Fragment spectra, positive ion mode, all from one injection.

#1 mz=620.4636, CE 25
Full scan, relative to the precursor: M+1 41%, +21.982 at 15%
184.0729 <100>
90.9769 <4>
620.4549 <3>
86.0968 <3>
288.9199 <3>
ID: [M+H]+ of PC O-25:1, C33H66NO7P. Elutes at 5.8 min.
Assigned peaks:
- 184.0729 C5H15NO4P+

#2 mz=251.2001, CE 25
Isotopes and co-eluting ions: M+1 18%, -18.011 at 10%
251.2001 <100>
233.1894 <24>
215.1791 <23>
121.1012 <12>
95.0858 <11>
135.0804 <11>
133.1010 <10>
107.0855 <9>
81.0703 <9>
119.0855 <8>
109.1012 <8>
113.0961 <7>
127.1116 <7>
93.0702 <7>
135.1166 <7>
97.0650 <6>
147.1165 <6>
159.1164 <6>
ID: Ion formula C16H27O2+; adduct and structure open. Elutes at 5.7 min.
Assigned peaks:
- 251.2001 precursor
- 233.1894 C16H25O+ (H2O lost)
- 215.1791 C16H23+ (2 H2O lost)
- 147.1165 C11H15+
- 135.1166 C10H15+
- 135.0804 C9H11O+
- 133.1010 C10H13+
- 127.1116 C8H15O+
- 121.1012 C9H13+
- 119.0855 C9H11+
- 113.0961 C7H13O+
- 109.1012 C8H13+
- 107.0855 C8H11+
- 97.0650 C6H9O+
- 95.0858 C7H11+
- 93.0702 C7H9+
- 81.0703 C6H9+

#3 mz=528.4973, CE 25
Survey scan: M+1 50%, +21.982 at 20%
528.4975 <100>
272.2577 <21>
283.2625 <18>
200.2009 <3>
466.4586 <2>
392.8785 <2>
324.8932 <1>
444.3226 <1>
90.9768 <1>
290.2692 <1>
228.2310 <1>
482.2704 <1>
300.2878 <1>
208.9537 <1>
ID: Likely formula C32H65NO4 ([M+H]+, ion C32H66NO4+). Elutes at 6.3 min.
Assigned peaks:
- 528.4975 precursor
- 290.2692 C16H36NO3+
- 283.2625 C18H35O2+
- 272.2577 C16H34NO2+
- 200.2009 C12H26NO+
Structure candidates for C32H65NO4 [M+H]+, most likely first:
- 0.20 CCCCCCCCCCCCCCCC(=O)OCCN(CCCCCCCCCC)CCOCCO (in silico)
- 0.80 something else

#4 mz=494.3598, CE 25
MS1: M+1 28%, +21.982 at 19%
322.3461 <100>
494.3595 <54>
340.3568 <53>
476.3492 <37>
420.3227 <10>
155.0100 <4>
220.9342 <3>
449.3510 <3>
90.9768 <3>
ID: [M+H]+ of LPE O-20:1, C25H52NO6P. Elutes at 5.0 min.
Assigned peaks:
- 494.3595 precursor
- 476.3492 C25H51NO5P+ (H2O lost)
- 420.3227 C22H47NO4P+ (C3H6O2 lost)
- 340.3568 C22H46NO+
- 322.3461 C22H44N+

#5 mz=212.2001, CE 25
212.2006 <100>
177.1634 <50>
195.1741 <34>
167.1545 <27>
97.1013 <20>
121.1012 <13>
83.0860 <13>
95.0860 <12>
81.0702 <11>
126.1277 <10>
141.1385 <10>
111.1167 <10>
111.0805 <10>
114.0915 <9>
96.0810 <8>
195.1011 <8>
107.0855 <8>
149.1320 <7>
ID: Ion formula C13H26NO+; adduct and structure open. Elutes at 6.3 min.
Assigned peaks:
- 212.2006 precursor
- 195.1741 C13H23O+ (NH3 lost)
- 177.1634 C13H21+ (H2O + NH3 lost)
- 149.1320 C11H17+ (C2H9NO lost)
- 126.1277 C8H16N+ (C5H10O lost)
- 114.0915 C6H12NO+ (C7H14 lost)
- 111.1167 C8H15+
- 111.0805 C7H11O+
- 107.0855 C8H11+
- 97.1013 C7H13+
- 96.0810 C6H10N+
- 95.0860 C7H11+
- 83.0860 C6H11+
- 81.0702 C6H9+

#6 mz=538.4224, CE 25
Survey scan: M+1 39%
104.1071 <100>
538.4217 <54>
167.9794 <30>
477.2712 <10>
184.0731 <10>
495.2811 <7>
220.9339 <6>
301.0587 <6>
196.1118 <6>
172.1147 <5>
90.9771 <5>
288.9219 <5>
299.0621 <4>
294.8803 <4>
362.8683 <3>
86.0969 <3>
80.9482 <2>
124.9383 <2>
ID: Likely formula C28H60NO6P ([M+H]+, ion C28H61NO6P+). Likely class: Glycerophospholipids. Elutes at 4.9 min.
Assigned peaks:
- 538.4217 precursor
- 184.0731 C5H15NO4P+
- 104.1071 C5H14NO+

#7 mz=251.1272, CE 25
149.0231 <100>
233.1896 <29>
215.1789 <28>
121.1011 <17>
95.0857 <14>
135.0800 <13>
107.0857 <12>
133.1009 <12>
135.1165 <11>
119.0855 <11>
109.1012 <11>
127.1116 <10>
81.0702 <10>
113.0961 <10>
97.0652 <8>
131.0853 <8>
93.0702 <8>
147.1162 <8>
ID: Likely formula C14H18O4 ([M+H]+, ion C14H19O4+). Likely class: Benzene and substituted derivatives. Elutes at 4.7 min.
Assigned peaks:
- 149.0231 C8H5O3+
- 147.1162 C11H15+
- 135.1165 C10H15+
- 135.0800 C9H11O+
- 133.1009 C10H13+
- 131.0853 C10H11+
- 127.1116 C8H15O+
- 121.1011 C9H13+
- 119.0855 C9H11+
- 113.0961 C7H13O+
- 109.1012 C8H13+
- 107.0857 C8H11+
- 97.0652 C6H9O+
- 95.0857 C7H11+
- 93.0702 C7H9+
- 81.0702 C6H9+
Structure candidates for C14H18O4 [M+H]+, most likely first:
- 0.10 Diisopropyl phthalate, CC(C)OC(=O)c1ccccc1C(=O)OC(C)C
- 0.05 Dipropyl phthalate, CCCOC(=O)c1ccccc1C(=O)OCCC
- 0.03 Monohexyl Phthalate, CCCCCCOC(=O)c1ccccc1C(=O)O
- 0.82 something else

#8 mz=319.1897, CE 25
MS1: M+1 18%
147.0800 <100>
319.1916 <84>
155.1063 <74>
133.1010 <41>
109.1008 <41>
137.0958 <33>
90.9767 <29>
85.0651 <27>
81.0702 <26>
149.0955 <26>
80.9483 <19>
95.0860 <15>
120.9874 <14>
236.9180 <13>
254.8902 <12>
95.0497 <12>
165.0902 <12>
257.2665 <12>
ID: Ion formula C19H27O4+; adduct and structure open. Elutes at 6.1 min.
Assigned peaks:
- 319.1916 precursor
- 165.0902 C10H13O2+
- 155.1063 C9H15O2+
- 149.0955 C10H13O+
- 147.0800 C10H11O+
- 137.0958 C9H13O+
- 133.1010 C10H13+
- 109.1008 C8H13+
- 95.0860 C7H11+
- 95.0497 C6H7O+
- 85.0651 C5H9O+
- 81.0702 C6H9+

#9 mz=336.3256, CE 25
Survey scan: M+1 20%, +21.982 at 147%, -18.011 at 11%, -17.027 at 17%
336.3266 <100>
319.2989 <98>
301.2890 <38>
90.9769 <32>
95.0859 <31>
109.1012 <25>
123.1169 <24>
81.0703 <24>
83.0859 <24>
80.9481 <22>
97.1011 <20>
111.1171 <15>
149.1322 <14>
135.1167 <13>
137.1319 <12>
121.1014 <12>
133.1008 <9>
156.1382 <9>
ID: Ion formula C22H42NO+; adduct and structure open. Elutes at 4.6 min.
Assigned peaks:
- 336.3266 precursor
- 319.2989 C22H39O+ (NH3 lost)
- 301.2890 C22H37+ (H2O + NH3 lost)
- 156.1382 C9H18NO+
- 149.1322 C11H17+
- 137.1319 C10H17+
- 135.1167 C10H15+
- 133.1008 C10H13+
- 123.1169 C9H15+
- 121.1014 C9H13+
- 111.1171 C8H15+
- 109.1012 C8H13+
- 97.1011 C7H13+
- 95.0859 C7H11+
- 83.0859 C6H11+
- 81.0703 C6H9+

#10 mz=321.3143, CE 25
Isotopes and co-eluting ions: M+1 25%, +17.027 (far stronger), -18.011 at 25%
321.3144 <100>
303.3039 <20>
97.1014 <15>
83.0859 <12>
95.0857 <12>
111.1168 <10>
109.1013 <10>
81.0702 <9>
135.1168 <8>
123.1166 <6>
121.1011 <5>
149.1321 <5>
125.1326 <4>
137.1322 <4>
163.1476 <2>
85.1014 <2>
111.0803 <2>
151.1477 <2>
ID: Ion formula C22H41O+; adduct and structure open. May be an in-source fragment. Elutes at 6.2 min.
Assigned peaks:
- 321.3144 precursor
- 303.3039 C22H39+ (H2O lost)
- 163.1476 C12H19+
- 151.1477 C11H19+
- 149.1321 C11H17+
- 137.1322 C10H17+
- 135.1168 C10H15+
- 125.1326 C9H17+
- 123.1166 C9H15+
- 121.1011 C9H13+
- 111.1168 C8H15+
- 111.0803 C7H11O+
- 109.1013 C8H13+
- 97.1014 C7H13+
- 95.0857 C7H11+
- 85.1014 C6H13+
- 83.0859 C6H11+
- 81.0702 C6H9+

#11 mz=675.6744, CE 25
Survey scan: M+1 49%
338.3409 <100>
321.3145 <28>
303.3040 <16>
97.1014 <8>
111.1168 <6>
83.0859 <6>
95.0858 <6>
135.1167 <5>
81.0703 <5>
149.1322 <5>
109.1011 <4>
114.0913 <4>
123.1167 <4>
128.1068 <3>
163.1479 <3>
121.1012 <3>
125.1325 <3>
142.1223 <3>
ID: Ion formula C44H87N2O2+; adduct and structure open. Likely class: Fatty Acyls. Elutes at 6.2 min.
Assigned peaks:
- 338.3409 C22H44NO+
- 321.3145 C22H41O+
- 303.3040 C22H39+
- 149.1322 C11H17+
- 135.1167 C10H15+
- 111.1168 C8H15+
- 97.1014 C7H13+
- 95.0858 C7H11+
- 83.0859 C6H11+
- 81.0703 C6H9+

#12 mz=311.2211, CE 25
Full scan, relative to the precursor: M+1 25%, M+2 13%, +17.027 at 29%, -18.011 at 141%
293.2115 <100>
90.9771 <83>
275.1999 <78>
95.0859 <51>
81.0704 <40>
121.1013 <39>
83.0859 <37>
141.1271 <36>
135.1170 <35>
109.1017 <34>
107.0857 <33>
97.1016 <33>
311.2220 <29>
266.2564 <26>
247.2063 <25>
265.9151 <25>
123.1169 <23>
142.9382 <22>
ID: Ion formula C18H31O4+; adduct and structure open. Elutes at 5.9 min.
Assigned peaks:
- 311.2220 precursor
- 293.2115 C18H29O3+ (H2O lost)
- 275.1999 C18H27O2+ (2 H2O lost)
- 247.2063 C17H27O+ (CH2O2 + H2O lost)
- 141.1271 C9H17O+
- 135.1170 C10H15+
- 123.1169 C9H15+
- 121.1013 C9H13+
- 109.1017 C8H13+
- 107.0857 C8H11+
- 97.1016 C7H13+
- 95.0859 C7H11+
- 83.0859 C6H11+
- 81.0704 C6H9+

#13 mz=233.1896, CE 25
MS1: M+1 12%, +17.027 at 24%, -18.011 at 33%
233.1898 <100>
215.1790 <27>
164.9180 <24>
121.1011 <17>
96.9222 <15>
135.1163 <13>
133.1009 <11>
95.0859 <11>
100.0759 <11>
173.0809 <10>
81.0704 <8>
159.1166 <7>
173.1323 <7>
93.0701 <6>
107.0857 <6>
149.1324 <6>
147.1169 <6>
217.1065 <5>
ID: Ion formula C16H25O+; adduct and structure open. Elutes at 5.2 min.
Assigned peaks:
- 233.1898 precursor
- 215.1790 C16H23+ (H2O lost)
- 173.1323 C13H17+ (C3H8O lost)
- 159.1166 C12H15+ (C4H10O lost)
- 149.1324 C11H17+ (C5H8O lost)
- 147.1169 C11H15+ (C5H10O lost)
- 135.1163 C10H15+ (C6H10O lost)
- 133.1009 C10H13+
- 121.1011 C9H13+
- 107.0857 C8H11+
- 95.0859 C7H11+
- 93.0701 C7H9+
- 81.0704 C6H9+

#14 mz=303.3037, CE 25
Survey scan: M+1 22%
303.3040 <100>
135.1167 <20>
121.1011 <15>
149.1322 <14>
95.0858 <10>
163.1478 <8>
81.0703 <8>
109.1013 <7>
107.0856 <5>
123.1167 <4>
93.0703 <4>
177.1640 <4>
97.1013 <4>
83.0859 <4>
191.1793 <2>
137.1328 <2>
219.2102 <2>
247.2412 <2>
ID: Ion formula C22H39+; adduct and structure open. May be an in-source fragment. Elutes at 6.2 min.
Assigned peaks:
- 303.3040 precursor
- 219.2102 C16H27+ (C6H12 lost)
- 191.1793 C14H23+
- 177.1640 C13H21+
- 163.1478 C12H19+
- 149.1322 C11H17+
- 137.1328 C10H17+
- 135.1167 C10H15+
- 123.1167 C9H15+
- 121.1011 C9H13+
- 109.1013 C8H13+
- 107.0856 C8H11+
- 97.1013 C7H13+
- 95.0858 C7H11+
- 93.0703 C7H9+
- 83.0859 C6H11+
- 81.0703 C6H9+

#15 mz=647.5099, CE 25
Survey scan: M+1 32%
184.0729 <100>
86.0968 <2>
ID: Likely formula C35H71N2O6P ([M+H]+, ion C35H72N2O6P+). Elutes at 6.2 min.
Assigned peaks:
- 184.0729 C5H15NO4P+

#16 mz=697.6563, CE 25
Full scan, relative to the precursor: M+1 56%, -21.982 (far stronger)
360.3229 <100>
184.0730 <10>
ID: Ion formula C44H86N2NaO2+; adduct and structure open. Another ion of the same compound would help confirm this. Elutes at 6.2 min.
Assigned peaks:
- 360.3229 C22H43NNaO+

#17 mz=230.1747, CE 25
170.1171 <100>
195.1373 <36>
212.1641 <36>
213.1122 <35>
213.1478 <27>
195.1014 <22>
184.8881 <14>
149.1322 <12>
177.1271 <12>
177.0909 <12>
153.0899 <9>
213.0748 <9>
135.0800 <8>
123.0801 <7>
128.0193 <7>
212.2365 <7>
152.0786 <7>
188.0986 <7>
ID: Ion formula C12H24NO3+; adduct and structure open. Elutes at 5.6 min.
Assigned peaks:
- 213.1478 C12H21O3+ (NH3 lost)
- 212.1641 C12H22NO2+ (H2O lost)
- 195.1373 C12H19O2+ (H2O + NH3 lost)
- 177.1271 C12H17O+ (2 H2O + NH3 lost)
- 170.1171 C9H16NO2+ (C3H8O lost)
- 149.1322 C11H17+ (CH7NO3 lost)
- 135.0800 C9H11O+ (C3H13NO2 lost)
- 123.0801 C8H11O+

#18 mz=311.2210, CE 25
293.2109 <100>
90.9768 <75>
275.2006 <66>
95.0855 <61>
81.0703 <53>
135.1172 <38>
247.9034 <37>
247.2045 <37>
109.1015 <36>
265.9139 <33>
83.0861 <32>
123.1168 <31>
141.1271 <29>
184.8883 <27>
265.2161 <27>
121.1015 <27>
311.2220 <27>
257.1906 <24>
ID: Ion formula C18H31O4+; adduct and structure open. Elutes at 4.8 min.
Assigned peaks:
- 311.2220 precursor
- 293.2109 C18H29O3+ (H2O lost)
- 275.2006 C18H27O2+ (2 H2O lost)
- 265.2161 C17H29O2+ (CH2O2 lost)
- 257.1906 C18H25O+ (3 H2O lost)
- 141.1271 C9H17O+
- 135.1172 C10H15+
- 123.1168 C9H15+
- 121.1015 C9H13+
- 109.1015 C8H13+
- 95.0855 C7H11+
- 83.0861 C6H11+
- 81.0703 C6H9+

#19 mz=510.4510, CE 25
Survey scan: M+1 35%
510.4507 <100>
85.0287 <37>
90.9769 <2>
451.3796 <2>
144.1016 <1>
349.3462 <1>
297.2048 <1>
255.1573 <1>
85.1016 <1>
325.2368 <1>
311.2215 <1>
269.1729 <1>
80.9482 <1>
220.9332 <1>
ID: Lipid: CAR 24:1 (C31H59NO4, [M+H]+). Double-bond position and branching are not determined. Elutes at 5.9 min.
Assigned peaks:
- 510.4507 precursor
- 451.3796 C28H51O4+ (C3H9N lost)
- 85.0287 C4H5O2+

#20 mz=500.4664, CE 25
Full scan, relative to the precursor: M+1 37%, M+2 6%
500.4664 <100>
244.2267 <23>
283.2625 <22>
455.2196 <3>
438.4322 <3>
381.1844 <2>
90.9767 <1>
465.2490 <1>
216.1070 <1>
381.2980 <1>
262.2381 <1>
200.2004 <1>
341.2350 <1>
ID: Tentative composition C30H62NO4+. Elutes at 4.6 min.
Assigned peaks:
- 500.4664 precursor
- 438.4322 C28H56NO2+ (C2H6O2 lost)
- 283.2625 C18H35O2+
- 244.2267 C14H30NO2+

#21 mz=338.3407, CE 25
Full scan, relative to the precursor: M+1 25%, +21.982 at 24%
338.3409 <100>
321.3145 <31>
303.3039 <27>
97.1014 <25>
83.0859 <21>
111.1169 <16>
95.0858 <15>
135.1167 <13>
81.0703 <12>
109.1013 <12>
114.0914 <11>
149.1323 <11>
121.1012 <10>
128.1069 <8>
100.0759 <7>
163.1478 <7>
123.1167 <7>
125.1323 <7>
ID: Ion formula C22H44NO+; adduct and structure open. Likely class: Fatty Acyls. May be an in-source fragment. Elutes at 6.2 min.
Assigned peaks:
- 338.3409 precursor
- 321.3145 C22H41O+ (NH3 lost)
- 303.3039 C22H39+ (H2O + NH3 lost)
- 163.1478 C12H19+
- 149.1323 C11H17+
- 135.1167 C10H15+
- 128.1069 C7H14NO+
- 125.1323 C9H17+
- 123.1167 C9H15+
- 121.1012 C9H13+
- 114.0914 C6H12NO+
- 111.1169 C8H15+
- 109.1013 C8H13+
- 100.0759 C5H10NO+
- 97.1014 C7H13+
- 95.0858 C7H11+
- 83.0859 C6H11+
- 81.0703 C6H9+

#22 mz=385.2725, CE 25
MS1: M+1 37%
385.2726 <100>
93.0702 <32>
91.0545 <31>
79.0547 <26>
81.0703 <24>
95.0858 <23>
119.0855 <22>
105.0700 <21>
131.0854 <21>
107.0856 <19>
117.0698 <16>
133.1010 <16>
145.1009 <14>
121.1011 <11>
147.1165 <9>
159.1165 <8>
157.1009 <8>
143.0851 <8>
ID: Ion formula C25H37O3+; adduct and structure open. Elutes at 6.2 min.
Assigned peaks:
- 385.2726 precursor
- 159.1165 C12H15+
- 157.1009 C12H13+
- 147.1165 C11H15+
- 145.1009 C11H13+
- 143.0851 C11H11+
- 133.1010 C10H13+
- 131.0854 C10H11+
- 121.1011 C9H13+
- 119.0855 C9H11+
- 117.0698 C9H9+
- 107.0856 C8H11+
- 105.0700 C8H9+
- 95.0858 C7H11+
- 93.0702 C7H9+
- 91.0545 C7H7+
- 81.0703 C6H9+
- 79.0547 C6H7+

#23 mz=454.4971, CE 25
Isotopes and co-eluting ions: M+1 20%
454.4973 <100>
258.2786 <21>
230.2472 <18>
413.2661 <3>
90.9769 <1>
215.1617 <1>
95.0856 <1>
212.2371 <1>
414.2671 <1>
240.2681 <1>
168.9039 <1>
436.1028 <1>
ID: Ion formula C30H64NO+; adduct and structure open. Elutes at 6.3 min.
Assigned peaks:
- 454.4973 precursor
- 258.2786 C16H36NO+
- 230.2472 C14H32NO+
- 212.2371 C14H30N+
- 95.0856 C7H11+
Structure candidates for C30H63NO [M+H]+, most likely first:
- 0.34 N-tetradecylhexadecan-1-amine oxide, CCCCCCCCCCCCCCCC[NH+]([O-])CCCCCCCCCCCCCC
- 0.66 something else

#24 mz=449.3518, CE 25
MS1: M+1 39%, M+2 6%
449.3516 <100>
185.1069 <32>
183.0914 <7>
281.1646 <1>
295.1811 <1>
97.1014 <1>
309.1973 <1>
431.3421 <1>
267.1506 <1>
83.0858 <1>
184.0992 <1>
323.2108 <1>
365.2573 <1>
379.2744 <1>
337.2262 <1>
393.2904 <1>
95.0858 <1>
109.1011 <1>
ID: Ion formula C30H45N2O+; adduct and structure open. Likely class: Benzene and substituted derivatives. Elutes at 4.8 min.
Assigned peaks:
- 449.3516 precursor
- 295.1811 C19H23N2O+
- 281.1646 C18H21N2O+
- 185.1069 C12H13N2+
- 183.0914 C12H11N2+
- 97.1014 C7H13+

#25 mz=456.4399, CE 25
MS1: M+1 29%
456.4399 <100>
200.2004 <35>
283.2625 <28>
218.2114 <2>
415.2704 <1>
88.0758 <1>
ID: C28H58NO3+ fits the precursor and fragments; [M+H]+ of C28H57NO3. Structure not assigned. Elutes at 4.8 min.
Assigned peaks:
- 456.4399 precursor
- 283.2625 C18H35O2+
- 218.2114 C12H28NO2+
- 200.2004 C12H26NO+

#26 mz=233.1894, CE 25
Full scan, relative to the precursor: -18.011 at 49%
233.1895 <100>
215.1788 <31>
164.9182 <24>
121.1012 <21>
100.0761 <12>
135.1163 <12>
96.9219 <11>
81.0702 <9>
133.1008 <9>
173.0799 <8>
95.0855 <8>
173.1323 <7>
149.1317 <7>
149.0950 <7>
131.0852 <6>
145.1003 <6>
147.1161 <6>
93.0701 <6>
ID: Ion formula C16H25O+; adduct and structure open. Elutes at 4.8 min.
Assigned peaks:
- 233.1895 precursor
- 215.1788 C16H23+ (H2O lost)
- 173.1323 C13H17+ (C3H8O lost)
- 149.1317 C11H17+ (C5H8O lost)
- 147.1161 C11H15+ (C5H10O lost)
- 145.1003 C11H13+ (C5H12O lost)
- 135.1163 C10H15+ (C6H10O lost)
- 133.1008 C10H13+
- 131.0852 C10H11+
- 121.1012 C9H13+
- 95.0855 C7H11+
- 93.0701 C7H9+
- 81.0702 C6H9+

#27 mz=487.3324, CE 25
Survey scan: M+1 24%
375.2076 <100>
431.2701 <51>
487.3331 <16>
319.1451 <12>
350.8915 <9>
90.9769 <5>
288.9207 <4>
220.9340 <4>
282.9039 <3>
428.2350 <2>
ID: Likely formula C30H47O3P ([M+H]+, ion C30H48O3P+). Likely class: Benzene and substituted derivatives. Elutes at 6.2 min.
Assigned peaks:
- 487.3331 precursor
- 431.2701 C26H40O3P+ (C4H8 lost)
- 375.2076 C22H32O3P+
- 319.1451 C18H24O3P+
Structure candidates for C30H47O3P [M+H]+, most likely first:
- 0.08 CCP(=O)(Oc1ccc(C(C)(C)C)cc1C(C)(C)C)Oc1ccc(C(C)(C)C)cc1C(C)(C)C (in silico)
- 0.06 bis(2,4-ditert-butyl-6-methylphenyl) hydrogen phosphite, Cc1cc(C(C)(C)C)cc(C(C)(C)C)c1OP(O)Oc1c(C)cc(C(C)(C)C)cc1C(C)(C)C
- 0.04 bis(2,4-ditert-butylphenyl) ethyl phosphite, CCOP(Oc1ccc(C(C)(C)C)cc1C(C)(C)C)Oc1ccc(C(C)(C)C)cc1C(C)(C)C
- 0.04 bis(2,6-ditert-butyl-4-methylphenyl) hydrogen phosphite, Cc1cc(C(C)(C)C)c(OP(O)Oc2c(C(C)(C)C)cc(C)cc2C(C)(C)C)c(C(C)(C)C)c1
- 0.78 something else

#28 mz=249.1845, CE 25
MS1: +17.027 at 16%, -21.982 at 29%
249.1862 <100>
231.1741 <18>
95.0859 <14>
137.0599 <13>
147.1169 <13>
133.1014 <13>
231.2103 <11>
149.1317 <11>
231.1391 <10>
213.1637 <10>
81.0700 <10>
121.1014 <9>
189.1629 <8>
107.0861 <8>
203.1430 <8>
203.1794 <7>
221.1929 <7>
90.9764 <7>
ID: Ion formula C16H25O2+; adduct and structure open. Elutes at 5.7 min.
Assigned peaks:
- 249.1862 precursor
- 231.1741 C16H23O+ (H2O lost)
- 213.1637 C16H21+ (2 H2O lost)
- 203.1794 C15H23+ (CH2O2 lost)
- 203.1430 C14H19O+ (C2H6O lost)
- 149.1317 C11H17+
- 147.1169 C11H15+
- 137.0599 C8H9O2+
- 133.1014 C10H13+
- 121.1014 C9H13+
- 107.0861 C8H11+
- 95.0859 C7H11+
- 81.0700 C6H9+

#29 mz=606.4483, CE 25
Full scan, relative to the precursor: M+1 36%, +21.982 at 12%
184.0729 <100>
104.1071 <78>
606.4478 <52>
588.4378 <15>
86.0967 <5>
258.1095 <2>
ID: Level 3: LPC 24:1 | C32H64NO7P | [M+H]+. Double-bond position and branching are not determined. Elutes at 5.9 min.
Assigned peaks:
- 606.4478 precursor
- 588.4378 C32H63NO6P+ (H2O lost)
- 184.0729 C5H15NO4P+
- 104.1071 C5H14NO+
- 86.0967 C5H12N+

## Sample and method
Organism or sample type: Homo sapiens
Acquired on: ABI Sciex 6600 TripleTOF
This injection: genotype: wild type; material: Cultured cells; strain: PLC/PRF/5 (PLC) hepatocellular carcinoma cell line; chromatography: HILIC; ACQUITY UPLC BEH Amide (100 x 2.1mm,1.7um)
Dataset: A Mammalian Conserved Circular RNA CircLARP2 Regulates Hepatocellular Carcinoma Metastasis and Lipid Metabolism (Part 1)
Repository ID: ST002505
